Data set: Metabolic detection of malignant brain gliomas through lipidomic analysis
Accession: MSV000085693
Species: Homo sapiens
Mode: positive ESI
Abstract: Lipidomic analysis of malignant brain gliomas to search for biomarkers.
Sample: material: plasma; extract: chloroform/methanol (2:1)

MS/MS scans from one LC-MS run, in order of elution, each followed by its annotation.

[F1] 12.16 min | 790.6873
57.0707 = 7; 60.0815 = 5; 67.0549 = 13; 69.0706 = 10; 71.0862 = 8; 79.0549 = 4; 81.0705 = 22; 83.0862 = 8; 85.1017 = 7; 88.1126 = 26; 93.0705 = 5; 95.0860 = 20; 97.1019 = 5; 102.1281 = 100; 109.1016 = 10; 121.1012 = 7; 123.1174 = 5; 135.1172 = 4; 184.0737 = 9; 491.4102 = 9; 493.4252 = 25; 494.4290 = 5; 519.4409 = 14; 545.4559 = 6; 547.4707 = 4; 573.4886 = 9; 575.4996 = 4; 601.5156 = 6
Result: Ion formula C49H92NO6+; adduct and structure open. Class: Glycerolipids.
Assigned peaks: 573.4886 C37H65O4+; 547.4707 C35H63O4+; 545.4559 C35H61O4+; 519.4409 C33H59O4+; 493.4252 C31H57O4+; 491.4102 C31H55O4+; 135.1172 C10H15+; 123.1174 C9H15+; 121.1012 C9H13+; 109.1016 C8H13+; 97.1019 C7H13+; 95.0860 C7H11+; 93.0705 C7H9+; 85.1017 C6H13+; 83.0862 C6H11+; 81.0705 C6H9+; 79.0549 C6H7+; 71.0862 C5H11+; 69.0706 C5H9+; 67.0549 C5H7+; 57.0707 C4H9+

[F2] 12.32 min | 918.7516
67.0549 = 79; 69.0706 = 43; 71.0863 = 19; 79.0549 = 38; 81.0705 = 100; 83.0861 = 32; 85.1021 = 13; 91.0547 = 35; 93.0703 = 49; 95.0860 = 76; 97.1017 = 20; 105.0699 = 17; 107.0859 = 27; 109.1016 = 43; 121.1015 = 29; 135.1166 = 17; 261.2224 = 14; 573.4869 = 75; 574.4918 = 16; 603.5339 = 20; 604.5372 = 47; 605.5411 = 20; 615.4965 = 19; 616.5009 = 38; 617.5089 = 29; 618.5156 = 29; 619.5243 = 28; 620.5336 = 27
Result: Tentative composition C59H100NO6+.
Assigned peaks: 603.5339 C39H71O4+; 573.4869 C37H65O4+; 261.2224 C18H29O+; 135.1166 C10H15+; 121.1015 C9H13+; 109.1016 C8H13+; 107.0859 C8H11+; 105.0699 C8H9+; 97.1017 C7H13+; 95.0860 C7H11+; 93.0703 C7H9+; 91.0547 C7H7+; 85.1021 C6H13+; 83.0861 C6H11+; 81.0705 C6H9+; 79.0549 C6H7+; 71.0863 C5H11+; 69.0706 C5H9+; 67.0549 C5H7+

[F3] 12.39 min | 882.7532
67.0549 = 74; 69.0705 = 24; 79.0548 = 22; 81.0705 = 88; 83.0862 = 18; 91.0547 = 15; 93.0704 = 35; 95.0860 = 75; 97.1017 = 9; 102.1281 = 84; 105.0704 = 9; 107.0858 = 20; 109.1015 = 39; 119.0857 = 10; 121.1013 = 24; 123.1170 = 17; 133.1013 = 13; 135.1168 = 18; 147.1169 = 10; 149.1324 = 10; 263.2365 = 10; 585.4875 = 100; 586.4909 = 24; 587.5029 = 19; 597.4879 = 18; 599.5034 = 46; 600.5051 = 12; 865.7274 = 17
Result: Ion formula C56H100NO6+; adduct and structure open. Class: Glycerolipids.
Assigned peaks: 865.7274 C56H97O6+ (loss of NH3); 599.5034 C39H67O4+; 597.4879 C39H65O4+; 587.5029 C38H67O4+; 585.4875 C38H65O4+; 263.2365 C18H31O+; 149.1324 C11H17+; 147.1169 C11H15+; 135.1168 C10H15+; 133.1013 C10H13+; 123.1170 C9H15+; 121.1013 C9H13+; 119.0857 C9H11+; 109.1015 C8H13+; 107.0858 C8H11+; 105.0704 C8H9+; 97.1017 C7H13+; 95.0860 C7H11+; 93.0704 C7H9+; 91.0547 C7H7+; 83.0862 C6H11+; 81.0705 C6H9+; 79.0548 C6H7+; 69.0705 C5H9+; 67.0549 C5H7+

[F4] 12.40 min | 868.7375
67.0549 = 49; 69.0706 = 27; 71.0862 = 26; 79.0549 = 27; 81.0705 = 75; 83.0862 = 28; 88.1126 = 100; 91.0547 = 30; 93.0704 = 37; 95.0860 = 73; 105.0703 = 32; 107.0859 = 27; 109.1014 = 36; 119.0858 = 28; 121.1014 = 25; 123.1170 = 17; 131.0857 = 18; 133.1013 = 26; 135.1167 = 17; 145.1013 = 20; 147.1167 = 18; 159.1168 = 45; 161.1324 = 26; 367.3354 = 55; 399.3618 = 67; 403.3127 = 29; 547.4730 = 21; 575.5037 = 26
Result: Ion formula C55H98NO6+; adduct and structure open. Class: Glycerolipids.
Assigned peaks: 575.5037 C37H67O4+; 547.4730 C35H63O4+; 399.3618 C28H47O+; 367.3354 C27H43+; 161.1324 C12H17+; 159.1168 C12H15+; 147.1167 C11H15+; 145.1013 C11H13+; 135.1167 C10H15+; 133.1013 C10H13+; 131.0857 C10H11+; 123.1170 C9H15+; 121.1014 C9H13+; 119.0858 C9H11+; 109.1014 C8H13+; 107.0859 C8H11+; 105.0703 C8H9+; 95.0860 C7H11+; 93.0704 C7H9+; 91.0547 C7H7+; 83.0862 C6H11+; 81.0705 C6H9+; 79.0549 C6H7+; 71.0862 C5H11+; 69.0706 C5H9+; 67.0549 C5H7+

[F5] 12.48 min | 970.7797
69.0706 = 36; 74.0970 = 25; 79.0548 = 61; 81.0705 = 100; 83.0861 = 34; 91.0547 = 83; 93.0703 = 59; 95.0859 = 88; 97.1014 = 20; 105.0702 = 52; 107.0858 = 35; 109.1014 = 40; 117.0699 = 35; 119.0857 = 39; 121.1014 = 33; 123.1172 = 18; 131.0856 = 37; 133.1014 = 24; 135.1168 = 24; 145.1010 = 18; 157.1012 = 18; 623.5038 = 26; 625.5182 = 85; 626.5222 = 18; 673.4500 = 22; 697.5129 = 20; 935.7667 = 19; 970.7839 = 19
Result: Ion formula C63H104NO6+; adduct and structure open. Class: Glycerolipids.
Assigned peaks: 970.7839 C63H104NO6+ (precursor); 673.4500 C43H61O6+; 625.5182 C41H69O4+; 623.5038 C41H67O4+; 157.1012 C12H13+; 145.1010 C11H13+; 135.1168 C10H15+; 133.1014 C10H13+; 131.0856 C10H11+; 123.1172 C9H15+; 121.1014 C9H13+; 119.0857 C9H11+; 117.0699 C9H9+; 109.1014 C8H13+; 107.0858 C8H11+; 105.0702 C8H9+; 97.1014 C7H13+; 95.0859 C7H11+; 93.0703 C7H9+; 91.0547 C7H7+; 83.0861 C6H11+; 81.0705 C6H9+; 79.0548 C6H7+; 69.0706 C5H9+

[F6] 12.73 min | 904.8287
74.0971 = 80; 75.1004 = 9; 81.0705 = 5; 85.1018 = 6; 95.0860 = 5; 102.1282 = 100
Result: Ion formula C57H110NO6+; adduct and structure open. Class: Glycerolipids.
Assigned peaks: 95.0860 C7H11+; 85.1018 C6H13+; 81.0705 C6H9+

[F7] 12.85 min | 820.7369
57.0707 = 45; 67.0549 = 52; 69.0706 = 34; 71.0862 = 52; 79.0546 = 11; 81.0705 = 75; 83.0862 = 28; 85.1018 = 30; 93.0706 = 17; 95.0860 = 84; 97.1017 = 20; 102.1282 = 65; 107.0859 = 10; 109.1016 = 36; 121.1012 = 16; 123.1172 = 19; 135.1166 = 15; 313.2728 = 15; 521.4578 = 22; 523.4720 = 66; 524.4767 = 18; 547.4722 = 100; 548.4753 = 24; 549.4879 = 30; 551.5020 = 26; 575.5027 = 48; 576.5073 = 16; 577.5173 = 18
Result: Ion formula C51H98NO6+; adduct and structure open. Class: Glycerolipids.
Assigned peaks: 575.5027 C37H67O4+; 551.5020 C35H67O4+; 549.4879 C35H65O4+; 547.4722 C35H63O4+; 523.4720 C33H63O4+; 521.4578 C33H61O4+; 135.1166 C10H15+; 123.1172 C9H15+; 121.1012 C9H13+; 109.1016 C8H13+; 107.0859 C8H11+; 97.1017 C7H13+; 95.0860 C7H11+; 93.0706 C7H9+; 85.1018 C6H13+; 83.0862 C6H11+; 81.0705 C6H9+; 79.0546 C6H7+; 71.0862 C5H11+; 69.0706 C5H9+; 67.0549 C5H7+; 57.0707 C4H9+

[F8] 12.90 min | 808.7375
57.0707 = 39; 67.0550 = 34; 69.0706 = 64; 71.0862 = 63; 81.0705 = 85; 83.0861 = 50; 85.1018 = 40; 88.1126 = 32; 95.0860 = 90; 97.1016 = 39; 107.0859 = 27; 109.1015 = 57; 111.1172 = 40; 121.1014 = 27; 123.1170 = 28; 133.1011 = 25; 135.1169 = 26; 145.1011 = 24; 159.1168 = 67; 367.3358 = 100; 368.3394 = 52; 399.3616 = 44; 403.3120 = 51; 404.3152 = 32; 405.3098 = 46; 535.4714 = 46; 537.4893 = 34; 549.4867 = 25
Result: Ion formula C50H98NO6+; adduct and structure open. Class: Glycerolipids.
Assigned peaks: 549.4867 C35H65O4+; 537.4893 C34H65O4+; 535.4714 C34H63O4+; 404.3152 C25H42NO3+; 399.3616 C28H47O+; 367.3358 C27H43+; 159.1168 C12H15+; 145.1011 C11H13+; 135.1169 C10H15+; 133.1011 C10H13+; 123.1170 C9H15+; 121.1014 C9H13+; 111.1172 C8H15+; 109.1015 C8H13+; 107.0859 C8H11+; 97.1016 C7H13+; 95.0860 C7H11+; 85.1018 C6H13+; 83.0861 C6H11+; 81.0705 C6H9+; 71.0862 C5H11+; 69.0706 C5H9+; 67.0550 C5H7+; 57.0707 C4H9+

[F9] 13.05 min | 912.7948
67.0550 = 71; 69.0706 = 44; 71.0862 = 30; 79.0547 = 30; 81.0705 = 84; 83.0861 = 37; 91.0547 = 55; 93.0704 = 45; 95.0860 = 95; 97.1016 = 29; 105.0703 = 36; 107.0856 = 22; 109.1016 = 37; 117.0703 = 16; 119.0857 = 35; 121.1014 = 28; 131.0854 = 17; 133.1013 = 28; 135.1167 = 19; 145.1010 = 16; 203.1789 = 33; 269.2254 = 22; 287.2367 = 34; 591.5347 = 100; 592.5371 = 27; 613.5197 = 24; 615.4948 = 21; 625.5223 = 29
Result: triacylglycerol; TG 55:5; C58H102O6; [M+NH4]+.
Assigned peaks: 625.5223 C41H69O4+; 613.5197 C40H69O4+; 591.5347 C38H71O4+; 287.2367 C20H31O+; 145.1010 C11H13+; 135.1167 C10H15+; 133.1013 C10H13+; 131.0854 C10H11+; 121.1014 C9H13+; 119.0857 C9H11+; 117.0703 C9H9+; 109.1016 C8H13+; 107.0856 C8H11+; 105.0703 C8H9+; 97.1016 C7H13+; 95.0860 C7H11+; 93.0704 C7H9+; 91.0547 C7H7+; 83.0861 C6H11+; 81.0705 C6H9+; 79.0547 C6H7+; 71.0862 C5H11+; 69.0706 C5H9+; 67.0550 C5H7+

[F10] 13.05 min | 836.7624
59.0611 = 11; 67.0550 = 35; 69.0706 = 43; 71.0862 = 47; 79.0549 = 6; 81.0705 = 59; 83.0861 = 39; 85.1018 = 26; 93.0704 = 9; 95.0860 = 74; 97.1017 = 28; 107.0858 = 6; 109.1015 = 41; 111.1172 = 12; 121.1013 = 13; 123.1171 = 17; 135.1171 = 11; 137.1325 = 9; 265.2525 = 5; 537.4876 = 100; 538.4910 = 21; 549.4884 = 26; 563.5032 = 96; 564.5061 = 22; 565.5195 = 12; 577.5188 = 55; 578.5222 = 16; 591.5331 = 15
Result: C52H102NO6+; most likely C52H98O6 as [M+NH4]+. No structure assigned. Class: Glycerolipids.
Assigned peaks: 591.5331 C38H71O4+; 577.5188 C37H69O4+; 565.5195 C36H69O4+; 563.5032 C36H67O4+; 549.4884 C35H65O4+; 537.4876 C34H65O4+; 265.2525 C18H33O+; 137.1325 C10H17+; 135.1171 C10H15+; 123.1171 C9H15+; 121.1013 C9H13+; 111.1172 C8H15+; 109.1015 C8H13+; 107.0858 C8H11+; 97.1017 C7H13+; 95.0860 C7H11+; 93.0704 C7H9+; 85.1018 C6H13+; 83.0861 C6H11+; 81.0705 C6H9+; 79.0549 C6H7+; 71.0862 C5H11+; 69.0706 C5H9+; 67.0550 C5H7+

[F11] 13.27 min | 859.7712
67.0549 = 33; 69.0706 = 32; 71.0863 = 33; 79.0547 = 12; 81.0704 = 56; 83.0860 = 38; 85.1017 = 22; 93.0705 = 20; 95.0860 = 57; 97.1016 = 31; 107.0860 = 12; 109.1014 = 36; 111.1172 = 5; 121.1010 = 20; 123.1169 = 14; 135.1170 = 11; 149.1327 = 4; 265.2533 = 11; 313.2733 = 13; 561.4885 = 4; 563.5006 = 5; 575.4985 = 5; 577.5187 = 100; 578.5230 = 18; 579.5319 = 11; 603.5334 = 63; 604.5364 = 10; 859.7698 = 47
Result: C55H103O6+; most likely C55H102O6 as [M+H]+. No structure assigned. Class: Glycerolipids.
Assigned peaks: 859.7698 C55H103O6+ (precursor); 603.5334 C39H71O4+; 577.5187 C37H69O4+; 561.4885 C36H65O4+; 313.2733 C19H37O3+; 265.2533 C18H33O+; 149.1327 C11H17+; 135.1170 C10H15+; 123.1169 C9H15+; 121.1010 C9H13+; 111.1172 C8H15+; 109.1014 C8H13+; 107.0860 C8H11+; 97.1016 C7H13+; 95.0860 C7H11+; 93.0705 C7H9+; 85.1017 C6H13+; 83.0860 C6H11+; 81.0704 C6H9+; 79.0547 C6H7+; 71.0863 C5H11+; 69.0706 C5H9+; 67.0549 C5H7+

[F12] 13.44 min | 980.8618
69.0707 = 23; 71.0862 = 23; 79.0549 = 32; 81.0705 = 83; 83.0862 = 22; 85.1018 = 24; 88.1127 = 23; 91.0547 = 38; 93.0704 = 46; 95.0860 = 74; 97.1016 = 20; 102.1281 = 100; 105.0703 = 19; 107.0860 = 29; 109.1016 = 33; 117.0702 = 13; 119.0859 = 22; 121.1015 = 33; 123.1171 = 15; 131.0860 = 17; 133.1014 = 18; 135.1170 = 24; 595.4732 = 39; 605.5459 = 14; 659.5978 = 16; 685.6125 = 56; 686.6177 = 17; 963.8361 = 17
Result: Ion formula C63H114NO6+; adduct and structure open. Class: Glycerolipids.
Assigned peaks: 963.8361 C63H111O6+ (loss of NH3); 685.6125 C45H81O4+; 659.5978 C43H79O4+; 595.4732 C39H63O4+; 135.1170 C10H15+; 133.1014 C10H13+; 131.0860 C10H11+; 123.1171 C9H15+; 121.1015 C9H13+; 119.0859 C9H11+; 117.0702 C9H9+; 109.1016 C8H13+; 107.0860 C8H11+; 105.0703 C8H9+; 97.1016 C7H13+; 95.0860 C7H11+; 93.0704 C7H9+; 91.0547 C7H7+; 85.1018 C6H13+; 83.0862 C6H11+; 81.0705 C6H9+; 79.0549 C6H7+; 71.0862 C5H11+; 69.0707 C5H9+

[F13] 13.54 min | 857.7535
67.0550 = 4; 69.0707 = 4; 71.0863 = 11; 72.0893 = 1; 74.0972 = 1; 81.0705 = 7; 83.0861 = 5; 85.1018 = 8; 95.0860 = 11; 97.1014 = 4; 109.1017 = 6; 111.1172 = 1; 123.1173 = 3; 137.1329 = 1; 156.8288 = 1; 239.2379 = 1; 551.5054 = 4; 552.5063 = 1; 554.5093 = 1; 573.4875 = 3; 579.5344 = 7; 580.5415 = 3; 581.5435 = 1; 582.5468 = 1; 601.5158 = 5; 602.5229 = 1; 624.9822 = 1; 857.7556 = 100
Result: Tentative composition C53H102NaO6+.
Assigned peaks: 857.7556 C53H102NaO6+ (precursor); 601.5158 C37H70NaO4+; 573.4875 C35H66NaO4+; 239.2379 C16H31O+; 137.1329 C10H17+; 123.1173 C9H15+; 111.1172 C8H15+; 109.1017 C8H13+; 97.1014 C7H13+; 95.0860 C7H11+; 85.1018 C6H13+; 83.0861 C6H11+; 81.0705 C6H9+; 71.0863 C5H11+; 69.0707 C5H9+; 67.0550 C5H7+

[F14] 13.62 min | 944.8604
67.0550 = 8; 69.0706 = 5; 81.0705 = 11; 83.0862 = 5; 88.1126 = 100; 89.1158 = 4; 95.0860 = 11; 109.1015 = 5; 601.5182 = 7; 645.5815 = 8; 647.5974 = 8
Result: Ion formula C60H114NO6+; adduct and structure open. Class: Glycerolipids.
Assigned peaks: 647.5974 C42H79O4+; 645.5815 C42H77O4+; 601.5182 C39H69O4+; 109.1015 C8H13+; 95.0860 C7H11+; 83.0862 C6H11+; 81.0705 C6H9+; 69.0706 C5H9+; 67.0550 C5H7+

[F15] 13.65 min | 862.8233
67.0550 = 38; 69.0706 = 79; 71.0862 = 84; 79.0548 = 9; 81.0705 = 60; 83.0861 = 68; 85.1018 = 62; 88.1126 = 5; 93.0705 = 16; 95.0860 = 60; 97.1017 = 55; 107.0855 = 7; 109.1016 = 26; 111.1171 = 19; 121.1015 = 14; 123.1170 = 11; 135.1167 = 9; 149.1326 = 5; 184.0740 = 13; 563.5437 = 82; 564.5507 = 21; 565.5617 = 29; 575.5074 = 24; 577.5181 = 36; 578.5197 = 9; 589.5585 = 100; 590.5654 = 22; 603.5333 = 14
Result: Ion formula C55H108NO5+; adduct and structure open. Class: Glycerolipids.
Assigned peaks: 589.5585 C39H73O3+; 577.5181 C37H69O4+; 563.5437 C37H71O3+; 184.0740 C9H12O4+•; 149.1326 C11H17+; 135.1167 C10H15+; 123.1170 C9H15+; 121.1015 C9H13+; 111.1171 C8H15+; 109.1016 C8H13+; 107.0855 C8H11+; 97.1017 C7H13+; 95.0860 C7H11+; 93.0705 C7H9+; 85.1018 C6H13+; 83.0861 C6H11+; 81.0705 C6H9+; 79.0548 C6H7+; 71.0862 C5H11+; 69.0706 C5H9+; 67.0550 C5H7+

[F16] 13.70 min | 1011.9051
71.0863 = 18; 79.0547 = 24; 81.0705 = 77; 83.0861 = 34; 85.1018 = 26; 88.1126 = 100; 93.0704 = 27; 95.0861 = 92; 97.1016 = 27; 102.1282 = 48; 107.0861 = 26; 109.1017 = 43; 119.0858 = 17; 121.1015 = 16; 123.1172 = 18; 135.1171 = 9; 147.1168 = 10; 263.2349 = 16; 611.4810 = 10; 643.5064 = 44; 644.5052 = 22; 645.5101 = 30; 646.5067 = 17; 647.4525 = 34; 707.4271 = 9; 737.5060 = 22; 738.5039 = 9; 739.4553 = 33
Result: Ion formula C64H119N2O6+; adduct and structure open. Another ion of the same compound would help confirm this.
Assigned peaks: 646.5067 C39H68NO6+; 645.5101 C40H69O6+; 644.5052 C40H68O6+•; 643.5064 C39H67N2O5+; 263.2349 C13H31N2O3+; 147.1168 C11H15+; 135.1171 C10H15+; 123.1172 C9H15+; 121.1015 C9H13+; 119.0858 C9H11+; 109.1017 C8H13+; 107.0861 C8H11+; 102.1282 C6H16N+; 97.1016 C7H13+; 95.0861 C7H11+; 93.0704 C7H9+; 88.1126 C5H14N+; 85.1018 C6H13+; 83.0861 C6H11+; 81.0705 C6H9+; 79.0547 C6H7+; 71.0863 C5H11+

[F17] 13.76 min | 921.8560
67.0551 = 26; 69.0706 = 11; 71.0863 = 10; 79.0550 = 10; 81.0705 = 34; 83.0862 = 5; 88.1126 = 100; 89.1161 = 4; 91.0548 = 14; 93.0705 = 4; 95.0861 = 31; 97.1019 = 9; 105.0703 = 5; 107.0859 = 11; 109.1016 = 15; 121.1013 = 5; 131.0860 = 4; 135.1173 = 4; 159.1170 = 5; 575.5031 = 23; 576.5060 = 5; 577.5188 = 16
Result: Ion formula C57H113N2O6+; adduct and structure open. Another ion of the same compound would help confirm this.
Assigned peaks: 575.5031 C32H67N2O6+; 159.1170 C12H15+; 135.1173 C10H15+; 131.0860 C10H11+; 121.1013 C9H13+; 109.1016 C8H13+; 107.0859 C8H11+; 105.0703 C8H9+; 97.1019 C7H13+; 95.0861 C7H11+; 93.0705 C7H9+; 91.0548 C7H7+; 88.1126 C5H14N+; 83.0862 C6H11+; 81.0705 C6H9+; 79.0550 C6H7+; 71.0863 C5H11+; 69.0706 C5H9+; 67.0551 C5H7+

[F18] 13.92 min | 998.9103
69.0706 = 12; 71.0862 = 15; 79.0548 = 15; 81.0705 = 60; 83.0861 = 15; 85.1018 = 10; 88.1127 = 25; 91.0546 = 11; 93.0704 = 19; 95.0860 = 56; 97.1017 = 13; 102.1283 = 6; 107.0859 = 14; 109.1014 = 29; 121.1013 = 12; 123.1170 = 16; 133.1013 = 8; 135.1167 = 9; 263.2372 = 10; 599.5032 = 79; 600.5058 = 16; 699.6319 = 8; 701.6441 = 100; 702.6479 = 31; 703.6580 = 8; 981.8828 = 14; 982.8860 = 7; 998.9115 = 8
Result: Ion formula C64H120NO6+; adduct and structure open. Class: Glycerolipids.
Assigned peaks: 998.9115 C64H120NO6+ (precursor); 981.8828 C64H117O6+ (loss of NH3); 703.6580 C46H87O4+; 701.6441 C46H85O4+; 699.6319 C46H83O4+; 599.5032 C39H67O4+; 263.2372 C18H31O+; 135.1167 C10H15+; 133.1013 C10H13+; 123.1170 C9H15+; 121.1013 C9H13+; 109.1014 C8H13+; 107.0859 C8H11+; 97.1017 C7H13+; 95.0860 C7H11+; 93.0704 C7H9+; 91.0546 C7H7+; 85.1018 C6H13+; 83.0861 C6H11+; 81.0705 C6H9+; 79.0548 C6H7+; 71.0862 C5H11+; 69.0706 C5H9+

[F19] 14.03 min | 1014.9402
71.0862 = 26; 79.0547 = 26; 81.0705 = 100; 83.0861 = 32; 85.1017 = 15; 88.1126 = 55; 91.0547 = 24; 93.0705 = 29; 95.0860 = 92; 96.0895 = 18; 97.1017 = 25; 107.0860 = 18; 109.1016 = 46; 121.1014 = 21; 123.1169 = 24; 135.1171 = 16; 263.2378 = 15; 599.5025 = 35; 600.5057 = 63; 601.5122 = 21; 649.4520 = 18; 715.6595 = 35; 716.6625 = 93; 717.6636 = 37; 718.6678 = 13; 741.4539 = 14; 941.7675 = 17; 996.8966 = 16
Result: Ion formula C65H124NO6+; adduct and structure open. Class: Glycerolipids.
Assigned peaks: 715.6595 C47H87O4+; 263.2378 C18H31O+; 135.1171 C10H15+; 123.1169 C9H15+; 121.1014 C9H13+; 109.1016 C8H13+; 107.0860 C8H11+; 97.1017 C7H13+; 95.0860 C7H11+; 93.0705 C7H9+; 91.0547 C7H7+; 85.1017 C6H13+; 83.0861 C6H11+; 81.0705 C6H9+; 79.0547 C6H7+; 71.0862 C5H11+

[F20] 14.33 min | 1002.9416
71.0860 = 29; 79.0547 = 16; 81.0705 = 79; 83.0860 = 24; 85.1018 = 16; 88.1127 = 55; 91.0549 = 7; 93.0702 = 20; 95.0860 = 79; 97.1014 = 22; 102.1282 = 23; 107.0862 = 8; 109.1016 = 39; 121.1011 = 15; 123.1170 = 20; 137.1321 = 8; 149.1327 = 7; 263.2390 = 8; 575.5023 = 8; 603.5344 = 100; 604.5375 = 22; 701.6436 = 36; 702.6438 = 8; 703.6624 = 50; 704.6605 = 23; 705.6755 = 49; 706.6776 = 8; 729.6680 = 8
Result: Ion formula C64H124NO6+; adduct and structure open. Class: Glycerolipids.
Assigned peaks: 705.6755 C46H89O4+; 704.6605 C45H86NO4+; 703.6624 C46H87O4+; 702.6438 C45H84NO4+; 701.6436 C46H85O4+; 603.5344 C39H71O4+; 575.5023 C37H67O4+; 263.2390 C18H31O+; 149.1327 C11H17+; 137.1321 C10H17+; 123.1170 C9H15+; 121.1011 C9H13+; 109.1016 C8H13+; 107.0862 C8H11+; 97.1014 C7H13+; 95.0860 C7H11+; 93.0702 C7H9+; 91.0549 C7H7+; 85.1018 C6H13+; 83.0860 C6H11+; 81.0705 C6H9+; 79.0547 C6H7+; 71.0860 C5H11+
